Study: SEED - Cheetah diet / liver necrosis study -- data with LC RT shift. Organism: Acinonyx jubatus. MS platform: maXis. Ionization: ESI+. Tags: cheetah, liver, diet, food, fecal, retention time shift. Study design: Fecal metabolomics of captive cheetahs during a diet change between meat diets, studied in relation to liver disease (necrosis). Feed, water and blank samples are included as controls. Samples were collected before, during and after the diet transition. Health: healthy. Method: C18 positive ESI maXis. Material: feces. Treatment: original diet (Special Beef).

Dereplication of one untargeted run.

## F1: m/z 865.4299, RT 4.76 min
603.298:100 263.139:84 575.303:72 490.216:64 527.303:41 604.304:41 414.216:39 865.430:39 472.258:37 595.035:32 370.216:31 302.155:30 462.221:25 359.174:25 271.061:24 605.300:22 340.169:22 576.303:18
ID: Not annotated.

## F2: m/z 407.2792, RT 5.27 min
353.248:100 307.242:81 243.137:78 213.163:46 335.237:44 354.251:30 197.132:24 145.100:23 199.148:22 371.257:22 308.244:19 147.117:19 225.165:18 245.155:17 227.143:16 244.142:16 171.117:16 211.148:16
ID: Neutral formula C24H38O5 ([M+H]+); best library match 3-alpha-7-beta-12-keto, SMILES CC(CCC(=O)O)C1CCC2C3C(O)CC4CC(O)CCC4(C)C3CC(=O)C12C. Compound class: Lipids and lipid-like molecules > Steroids and steroid derivatives.
Peaks: 371.257: C24H35O3+ (2 H2O lost); 353.248: C24H33O2+ (3 H2O lost); 335.237: C24H31O+ (H8O4 lost); 307.242: C23H31+ (CH8O5 lost); 213.163: C16H21+ (C8H18O5 lost); 211.148: C16H19+ (C8H20O5 lost); 199.148: C15H19+; 197.132: C15H17+; 171.117: C13H15+; 147.117: C11H15+; 145.100: C11H13+
